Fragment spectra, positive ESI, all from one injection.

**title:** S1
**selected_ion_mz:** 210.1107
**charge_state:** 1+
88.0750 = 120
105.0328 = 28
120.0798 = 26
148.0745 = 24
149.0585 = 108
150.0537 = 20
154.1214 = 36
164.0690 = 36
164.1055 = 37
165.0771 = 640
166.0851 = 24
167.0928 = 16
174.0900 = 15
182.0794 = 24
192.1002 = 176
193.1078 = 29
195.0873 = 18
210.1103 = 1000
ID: Likely formula C11H15NO3 ([M+H]+, ion C11H16NO3+). Estimated probability 0.93. Observed at 2.0 min.
Fragment ions: m/z 210.1103 C11H16NO3+ precursor | m/z 192.1002 C11H14NO2+ (loss of H2O) | m/z 165.0771 C9H11NO2+• | m/z 164.1055 C10H14NO+ (loss of CH2O2) | m/z 164.0690 C9H10NO2+ (loss of C2H6O) | m/z 154.1214 C9H16NO+ (loss of C2O2) | m/z 149.0585 C9H9O2+ (loss of C2H7NO) | m/z 120.0798 C8H10N+ (loss of C3H6O3) | m/z 105.0328 C7H5O+ | m/z 88.0750 C4H10NO+
Chance of each structure for C11H15NO3 [M+H]+: 4-[bis(2-hydroxyethyl)amino]benzaldehyde, O=Cc1ccc(N(CCO)CCO)cc1: 0.32 | CC1=C(C)C(=O)C(N(C)CCO)=CC1=O: 0.11 | CC1=CC2OCCN(CCO)C2=CC1=O: 0.08 | other: 0.49

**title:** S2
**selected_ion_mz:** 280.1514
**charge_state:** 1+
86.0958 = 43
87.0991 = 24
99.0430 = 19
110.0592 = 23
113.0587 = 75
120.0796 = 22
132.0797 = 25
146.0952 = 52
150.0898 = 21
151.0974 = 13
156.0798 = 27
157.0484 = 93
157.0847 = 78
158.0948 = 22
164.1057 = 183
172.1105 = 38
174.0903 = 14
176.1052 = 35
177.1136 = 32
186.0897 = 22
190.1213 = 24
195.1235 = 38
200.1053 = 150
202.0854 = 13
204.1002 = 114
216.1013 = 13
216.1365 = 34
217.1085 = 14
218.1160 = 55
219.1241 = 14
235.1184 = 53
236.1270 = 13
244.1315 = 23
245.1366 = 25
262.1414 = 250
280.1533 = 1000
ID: Ion formula C15H22NO4+; adduct and structure open. Estimated probability 0.99. Observed at 2.0 min.
Fragment ions: m/z 280.1533 C15H22NO4+ precursor | m/z 262.1414 C15H20NO3+ (loss of H2O) | m/z 244.1315 C15H18NO2+ (loss of 2 H2O) | m/z 236.1270 C13H18NO3+ (loss of C2H4O) | m/z 235.1184 C13H17NO3+• | m/z 218.1160 C13H16NO2+ (loss of C2H6O2) | m/z 216.1365 C14H18NO+ (loss of CH2O2 + H2O) | m/z 204.1002 C12H14NO2+ (loss of C3H8O2) | m/z 202.0854 C12H12NO2+ (loss of C3H10O2) | m/z 200.1053 C13H14NO+ (loss of C2H8O3) | m/z 195.1235 C11H17NO2+• | m/z 190.1213 C12H16NO+ (loss of C3H6O3) | m/z 186.0897 C12H12NO+ (loss of C3H10O3) | m/z 176.1052 C11H14NO+ | m/z 174.0903 C11H12NO+ | m/z 172.1105 C12H14N+ | m/z 164.1057 C10H14NO+ | m/z 158.0948 C11H12N+ | m/z 157.0847 C8H13O3+ | m/z 157.0484 C7H9O4+ | m/z 150.0898 C9H12NO+ | m/z 146.0952 C10H12N+ | m/z 132.0797 C9H10N+ | m/z 120.0796 C8H10N+ | m/z 113.0587 C6H9O2+ | m/z 110.0592 C6H8NO+ | m/z 99.0430 C5H7O2+ | m/z 86.0958 C5H12N+

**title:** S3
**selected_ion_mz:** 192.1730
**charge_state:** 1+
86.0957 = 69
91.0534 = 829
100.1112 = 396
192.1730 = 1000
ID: Ion formula C13H22N+; adduct and structure open. Estimated probability 1.00. Observed at 1.9 min.
Fragment ions: m/z 192.1730 C13H22N+ precursor | m/z 100.1112 C6H14N+ (loss of C7H8) | m/z 91.0534 C7H7+ | m/z 86.0957 C5H12N+

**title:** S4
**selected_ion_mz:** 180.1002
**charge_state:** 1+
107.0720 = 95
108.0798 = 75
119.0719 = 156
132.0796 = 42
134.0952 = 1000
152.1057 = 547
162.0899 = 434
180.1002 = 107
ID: Likely formula C10H13NO2 ([M+H]+, ion C10H14NO2+). Estimated probability 0.99. Observed at 2.3 min.
Fragment ions: m/z 180.1002 C10H14NO2+ precursor | m/z 162.0899 C10H12NO+ (loss of H2O) | m/z 152.1057 C9H14NO+ (loss of CO) | m/z 134.0952 C9H12N+ (loss of CH2O2) | m/z 132.0796 C9H10N+ (loss of CH4O2) | m/z 119.0719 C8H9N+• | m/z 108.0798 C7H10N+ (loss of C3H4O2)

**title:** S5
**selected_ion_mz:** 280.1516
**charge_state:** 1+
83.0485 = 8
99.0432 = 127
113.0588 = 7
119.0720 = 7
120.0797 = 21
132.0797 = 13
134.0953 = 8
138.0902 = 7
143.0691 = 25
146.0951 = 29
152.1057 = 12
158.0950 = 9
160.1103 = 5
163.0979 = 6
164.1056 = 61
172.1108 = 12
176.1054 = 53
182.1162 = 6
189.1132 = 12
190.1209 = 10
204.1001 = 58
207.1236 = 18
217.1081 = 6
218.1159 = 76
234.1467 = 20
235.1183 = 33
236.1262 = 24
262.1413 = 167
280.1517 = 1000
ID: Ion formula C15H22NO4+; adduct and structure open. Estimated probability 0.99. Observed at 2.2 min.
Fragment ions: m/z 280.1517 C15H22NO4+ precursor | m/z 262.1413 C15H20NO3+ (loss of H2O) | m/z 236.1262 C13H18NO3+ (loss of C2H4O) | m/z 235.1183 C13H17NO3+• | m/z 234.1467 C14H20NO2+ (loss of CH2O2) | m/z 218.1159 C13H16NO2+ (loss of C2H6O2) | m/z 207.1236 C12H17NO2+• | m/z 204.1001 C12H14NO2+ (loss of C3H8O2) | m/z 190.1209 C12H16NO+ (loss of C3H6O3) | m/z 176.1054 C11H14NO+ | m/z 172.1108 C12H14N+ | m/z 164.1056 C10H14NO+ | m/z 158.0950 C11H12N+ | m/z 152.1057 C9H14NO+ | m/z 146.0951 C10H12N+ | m/z 143.0691 C7H11O3+ | m/z 138.0902 C8H12NO+ | m/z 134.0953 C9H12N+ | m/z 132.0797 C9H10N+ | m/z 120.0797 C8H10N+ | m/z 113.0588 C6H9O2+ | m/z 99.0432 C5H7O2+ | m/z 83.0485 C5H7O+

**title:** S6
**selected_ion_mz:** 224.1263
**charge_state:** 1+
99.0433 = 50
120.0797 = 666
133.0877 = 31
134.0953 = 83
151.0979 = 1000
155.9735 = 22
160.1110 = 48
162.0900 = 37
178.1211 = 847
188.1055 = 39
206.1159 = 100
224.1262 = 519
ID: Ion formula C12H18NO3+; adduct and structure open. Estimated probability 1.00. Observed at 2.1 min.
Fragment ions: m/z 224.1262 C12H18NO3+ precursor | m/z 206.1159 C12H16NO2+ (loss of H2O) | m/z 178.1211 C11H16NO+ (loss of CH2O2) | m/z 160.1110 C11H14N+ (loss of CH2O2 + H2O) | m/z 151.0979 C9H13NO+• | m/z 134.0953 C9H12N+ (loss of C3H6O3) | m/z 120.0797 C8H10N+ | m/z 99.0433 C5H7O2+

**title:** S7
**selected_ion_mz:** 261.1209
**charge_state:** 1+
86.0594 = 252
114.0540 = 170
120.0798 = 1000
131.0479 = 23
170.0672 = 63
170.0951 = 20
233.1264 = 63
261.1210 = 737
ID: [M+H]+ of C14H16N2O3. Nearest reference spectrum cyclo(Phe-4-Hyp), O=C1NC(Cc2ccccc2)C(=O)N2CC(O)CC12; the fit is partial, so an isomer is as likely. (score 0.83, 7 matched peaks). Observed at 1.9 min.
Fragment ions: m/z 261.1210 C14H17N2O3+ precursor | m/z 233.1264 C13H17N2O2+ (loss of CO) | m/z 131.0479 C9H7O+ | m/z 120.0798 C8H10N+ | m/z 114.0540 C5H8NO2+

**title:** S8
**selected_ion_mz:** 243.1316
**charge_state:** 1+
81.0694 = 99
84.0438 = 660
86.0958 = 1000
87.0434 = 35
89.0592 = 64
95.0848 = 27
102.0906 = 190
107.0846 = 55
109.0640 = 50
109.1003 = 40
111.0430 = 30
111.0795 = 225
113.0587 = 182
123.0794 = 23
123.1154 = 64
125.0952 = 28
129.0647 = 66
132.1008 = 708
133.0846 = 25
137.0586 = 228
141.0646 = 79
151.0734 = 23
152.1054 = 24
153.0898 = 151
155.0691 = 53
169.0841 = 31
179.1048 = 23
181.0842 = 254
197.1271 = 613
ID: Likely formula C11H18N2O4 ([M+H]+, ion C11H19N2O4+). Estimated probability 0.87. Observed at 2.0 min.
Fragment ions: m/z 197.1271 C10H17N2O2+ (loss of CH2O2) | m/z 181.0842 C10H13O3+ (loss of CH6N2O) | m/z 155.0691 C8H11O3+ (loss of C3H8N2O) | m/z 153.0898 C9H13O2+ (loss of C2H6N2O2) | m/z 141.0646 C6H9N2O2+ | m/z 137.0586 C8H9O2+ | m/z 132.1008 C6H14NO2+ | m/z 129.0647 C5H9N2O2+ | m/z 123.1154 C9H15+ | m/z 113.0587 C6H9O2+ | m/z 111.0795 C7H11O+ | m/z 109.1003 C8H13+ | m/z 109.0640 C7H9O+ | m/z 107.0846 C8H11+ | m/z 102.0906 C5H12NO+ | m/z 89.0592 C4H9O2+ | m/z 86.0958 C5H12N+ | m/z 84.0438 C4H6NO+ | m/z 81.0694 C6H9+
Chance of each structure for C11H18N2O4 [M+H]+: Pyroglutamylleucine, CC(C)CC(NC(=O)C1CCC(=O)N1)C(=O)O: 0.13 | CC(C)CC1NC(=O)C(CCC(=O)O)NC1=O: 0.03 | other: 0.84

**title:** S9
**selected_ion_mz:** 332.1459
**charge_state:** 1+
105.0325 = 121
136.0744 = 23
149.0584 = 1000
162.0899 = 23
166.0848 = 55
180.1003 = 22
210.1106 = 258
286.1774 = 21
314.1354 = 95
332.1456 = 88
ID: Likely formula C18H21NO5 ([M+H]+, ion C18H22NO5+). Estimated probability 0.96. Observed at 2.3 min.
Fragment ions: m/z 332.1456 C18H22NO5+ precursor | m/z 314.1354 C18H20NO4+ (loss of H2O) | m/z 210.1106 C11H16NO3+ | m/z 166.0848 C9H12NO2+ | m/z 149.0584 C9H9O2+ | m/z 105.0325 C7H5O+

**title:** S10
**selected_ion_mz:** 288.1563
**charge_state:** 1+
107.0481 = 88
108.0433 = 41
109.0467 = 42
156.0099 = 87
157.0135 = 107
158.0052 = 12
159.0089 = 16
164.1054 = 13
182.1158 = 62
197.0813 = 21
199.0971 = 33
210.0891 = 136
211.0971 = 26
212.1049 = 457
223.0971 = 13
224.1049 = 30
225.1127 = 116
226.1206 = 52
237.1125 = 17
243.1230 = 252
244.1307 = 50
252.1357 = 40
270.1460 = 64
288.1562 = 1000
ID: Likely formula C17H21NO3 ([M+H]+, ion C17H22NO3+). Estimated probability 0.95. Observed at 2.2 min.
Fragment ions: m/z 288.1562 C17H22NO3+ precursor | m/z 270.1460 C17H20NO2+ (loss of H2O) | m/z 252.1357 C17H18NO+ (loss of 2 H2O) | m/z 244.1307 C15H18NO2+ (loss of C2H4O) | m/z 243.1230 C15H17NO2+• | m/z 226.1206 C15H16NO+ (loss of C2H6O2) | m/z 225.1127 C15H15NO+• | m/z 224.1049 C15H14NO+ (loss of C2H8O2) | m/z 212.1049 C14H14NO+ (loss of C3H8O2) | m/z 210.0891 C14H12NO+ (loss of C3H10O2) | m/z 182.1158 C10H16NO2+ | m/z 108.0433 C6H6NO+ | m/z 107.0481 C7H7O+

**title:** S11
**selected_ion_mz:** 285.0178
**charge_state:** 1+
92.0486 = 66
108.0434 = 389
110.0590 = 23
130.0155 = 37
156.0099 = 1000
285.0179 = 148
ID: [M+H]+ of C10H9ClN4O2S: Sulfachloropyridazine, Nc1ccc(S(=O)(=O)Nc2ccc(Cl)nn2)cc1. Estimated probability 0.91. Observed at 2.2 min.
Fragment ions: m/z 285.0179 C10H10ClN4O2S+ precursor | m/z 156.0099 C6H6NO2S+ from *S(=O)(=O)c1ccc(N)cc1 | m/z 108.0434 C6H6NO+ | m/z 92.0486 C6H6N+ from *c1ccc(N)cc1
Chance of each structure for C10H9ClN4O2S [M+H]+: Sulfachloropyridazine, Nc1ccc(S(=O)(=O)Nc2ccc(Cl)nn2)cc1: 0.91 | Sulfaclozine, Nc1ccc(S(=O)(=O)Nc2cncc(Cl)n2)cc1: 0.04 | other: 0.05

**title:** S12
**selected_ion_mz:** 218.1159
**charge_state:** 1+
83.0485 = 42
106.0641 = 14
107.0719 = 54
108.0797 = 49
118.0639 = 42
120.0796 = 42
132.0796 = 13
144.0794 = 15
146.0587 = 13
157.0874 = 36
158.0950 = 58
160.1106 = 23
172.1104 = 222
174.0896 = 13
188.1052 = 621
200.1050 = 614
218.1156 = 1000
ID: Ion formula C13H16NO2+; adduct and structure open. Estimated probability 1.00. Observed at 1.9 min.
Fragment ions: m/z 218.1156 C13H16NO2+ precursor | m/z 200.1050 C13H14NO+ (loss of H2O) | m/z 188.1052 C12H14NO+ (loss of CH2O) | m/z 172.1104 C12H14N+ (loss of CH2O2) | m/z 158.0950 C11H12N+ (loss of C2H4O2) | m/z 120.0796 C8H10N+ (loss of C5H6O2) | m/z 118.0639 C8H8N+ | m/z 108.0797 C7H10N+ | m/z 83.0485 C5H7O+

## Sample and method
Organism or sample type: Homo sapiens
Instrument: Q Exactive
This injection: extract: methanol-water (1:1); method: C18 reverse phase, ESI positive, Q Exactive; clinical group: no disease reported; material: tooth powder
Study: phase2 1000 teeth
